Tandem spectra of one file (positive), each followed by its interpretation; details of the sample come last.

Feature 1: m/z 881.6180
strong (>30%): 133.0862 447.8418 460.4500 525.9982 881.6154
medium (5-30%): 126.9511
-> Unassigned. RT = 0.7 min Collision energy 35.

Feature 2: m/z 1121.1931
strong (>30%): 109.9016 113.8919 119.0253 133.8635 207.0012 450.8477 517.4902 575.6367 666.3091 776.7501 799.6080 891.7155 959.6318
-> Unassigned. RT = 1.2 min Collision energy 35.

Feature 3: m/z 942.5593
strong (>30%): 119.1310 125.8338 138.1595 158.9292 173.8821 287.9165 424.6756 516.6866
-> Unassigned. RT = 0.3 min Collision energy 35.

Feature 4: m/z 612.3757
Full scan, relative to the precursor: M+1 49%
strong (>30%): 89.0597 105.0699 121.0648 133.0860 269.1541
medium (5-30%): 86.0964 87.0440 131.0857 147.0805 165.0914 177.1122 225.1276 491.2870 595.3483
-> Composition C32H54NO10+; not identified further. RT = 1.8 min Collision energy 35.
Peak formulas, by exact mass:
- 87.0440 C4H7O2+
- 89.0597 C4H9O2+
- 105.0699 C8H9+
- 121.0648 C8H9O+
- 131.0857 C10H11+
- 147.0805 C10H11O+
- 165.0914 C10H13O2+
- 177.1122 C8H17O4+
- 225.1276 C16H17O+
- 269.1541 C18H21O2+
- 491.2870 C24H43O10+
- 595.3483 C32H51O10+ (loss of NH3)

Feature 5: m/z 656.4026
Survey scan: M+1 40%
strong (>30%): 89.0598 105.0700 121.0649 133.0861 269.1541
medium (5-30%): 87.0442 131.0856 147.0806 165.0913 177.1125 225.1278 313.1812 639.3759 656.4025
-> Ion C34H58NO11+, likely [M+NH4]+ of C34H54O11; structure open. RT = 1.8 min Collision energy 35.
Candidates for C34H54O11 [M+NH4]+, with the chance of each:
- CC(c1ccccc1)c1ccc(OCCOCCOCCOCCOCCOCCOCCOCCOCCOCCO)cc1 (in silico): 8%
- CC(c1ccccc1)c1ccccc1OCCOCCOCCOCCOCCOCCOCCOCCOCCOCCO (in silico): 3%
- none of these: 89%
Peak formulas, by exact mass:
- 87.0442 C4H7O2+
- 89.0598 C4H9O2+
- 105.0700 C8H9+
- 121.0649 C8H9O+
- 131.0856 C10H11+
- 147.0806 C10H11O+
- 165.0913 C10H13O2+
- 177.1125 C8H17O4+
- 225.1278 C16H17O+
- 269.1541 C18H21O2+
- 313.1812 C20H25O3+
- 639.3759 C34H55O11+ (loss of NH3)
- 656.4025 precursor

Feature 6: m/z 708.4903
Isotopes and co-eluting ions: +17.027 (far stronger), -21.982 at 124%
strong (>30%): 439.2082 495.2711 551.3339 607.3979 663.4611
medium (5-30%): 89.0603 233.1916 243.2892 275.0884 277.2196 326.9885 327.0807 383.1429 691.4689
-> Not annotated. RT = 0.8 min Collision energy 35.

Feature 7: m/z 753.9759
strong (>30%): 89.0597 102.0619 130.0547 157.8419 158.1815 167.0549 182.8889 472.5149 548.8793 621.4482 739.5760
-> Unassigned. RT = 0.9 min Collision energy 35.

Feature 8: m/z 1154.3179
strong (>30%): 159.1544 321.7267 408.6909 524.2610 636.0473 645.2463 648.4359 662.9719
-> Not annotated. RT = 1.2 min Collision energy 35.

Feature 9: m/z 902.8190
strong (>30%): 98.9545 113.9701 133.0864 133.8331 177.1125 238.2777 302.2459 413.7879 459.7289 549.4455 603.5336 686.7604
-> [M+NH4]+ of TG 54:3, C57H104O6 (rule-based lipid annotation). RT = 0.8 min Collision energy 35.
Peak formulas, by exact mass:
- 603.5336 C39H71O4+

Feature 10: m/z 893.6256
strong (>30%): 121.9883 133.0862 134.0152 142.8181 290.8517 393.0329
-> Not annotated. RT = 0.9 min Collision energy 35.

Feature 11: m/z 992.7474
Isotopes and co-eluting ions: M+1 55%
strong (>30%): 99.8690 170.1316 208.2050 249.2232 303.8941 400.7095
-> Unknown. RT = 0.6 min Collision energy 35.

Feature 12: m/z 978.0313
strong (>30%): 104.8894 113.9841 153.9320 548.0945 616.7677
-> No confident match or formula. RT = 1.0 min Collision energy 35.

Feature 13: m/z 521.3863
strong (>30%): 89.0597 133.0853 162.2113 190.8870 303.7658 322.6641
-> Unassigned. RT = 1.2 min Collision energy 35.

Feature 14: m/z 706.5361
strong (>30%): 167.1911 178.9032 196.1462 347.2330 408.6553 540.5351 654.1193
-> No annotation. RT = 0.8 min Collision energy 35.

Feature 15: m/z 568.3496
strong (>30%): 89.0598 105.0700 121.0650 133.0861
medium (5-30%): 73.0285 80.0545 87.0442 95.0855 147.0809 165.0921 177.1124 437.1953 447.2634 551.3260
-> Ion C30H50NO9+, likely [M+NH4]+ of C30H46O9; structure open. RT = 1.8 min Collision energy 35.
Candidates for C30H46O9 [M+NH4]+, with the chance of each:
- CC(c1ccccc1)c1ccc(OCCOCCOCCOCCOCCOCCOCCOCCO)cc1 (in silico): 17%
- none of these: 83%
Peak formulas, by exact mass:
- 73.0285 C3H5O2+
- 87.0442 C4H7O2+
- 89.0598 C4H9O2+
- 95.0855 C7H11+
- 105.0700 C8H9+
- 121.0650 C8H9O+
- 147.0809 C10H11O+
- 165.0921 C10H13O2+
- 177.1124 C8H17O4+
- 447.2634 C25H37NO6+•

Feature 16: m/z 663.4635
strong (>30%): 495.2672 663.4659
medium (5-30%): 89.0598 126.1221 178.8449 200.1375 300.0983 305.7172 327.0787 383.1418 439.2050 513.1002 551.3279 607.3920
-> Unknown. RT = 1.4 min Collision energy 35.

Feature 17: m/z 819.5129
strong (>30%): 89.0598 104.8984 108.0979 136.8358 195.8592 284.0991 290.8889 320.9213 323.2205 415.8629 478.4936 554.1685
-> Not annotated. RT = 0.7 min Collision energy 35.

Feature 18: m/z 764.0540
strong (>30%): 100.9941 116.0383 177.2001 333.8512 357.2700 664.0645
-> Unassigned. RT = 1.2 min Collision energy 35.

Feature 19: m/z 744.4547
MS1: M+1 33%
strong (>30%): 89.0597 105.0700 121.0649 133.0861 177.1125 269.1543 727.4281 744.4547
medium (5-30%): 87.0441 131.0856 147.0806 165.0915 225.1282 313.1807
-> Ion C38H66NO13+, likely [M+NH4]+ of C38H62O13; structure open. RT = 1.8 min Collision energy 35.
Peak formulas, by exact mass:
- 87.0441 C4H7O2+
- 89.0597 C4H9O2+
- 105.0700 C8H9+
- 121.0649 C8H9O+
- 131.0856 C10H11+
- 147.0806 C10H11O+
- 165.0915 C10H13O2+
- 177.1125 C8H17O4+
- 225.1282 C16H17O+
- 269.1543 C18H21O2+
- 313.1807 C20H25O3+
- 727.4281 C38H63O13+ (loss of NH3)
- 744.4547 precursor

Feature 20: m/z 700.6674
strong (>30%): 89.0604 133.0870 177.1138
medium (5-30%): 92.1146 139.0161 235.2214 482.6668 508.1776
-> Not annotated. RT = 1.5 min Collision energy 35.

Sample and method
Source: Homo sapiens
Instrument: Obitrap ID-X Tribrid
Method: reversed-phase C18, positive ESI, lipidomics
Clinical group: deceased body donor
Time: 219 days post-mortem
Decomposition stage: Skeletonised
Material: tibial bone
Dataset: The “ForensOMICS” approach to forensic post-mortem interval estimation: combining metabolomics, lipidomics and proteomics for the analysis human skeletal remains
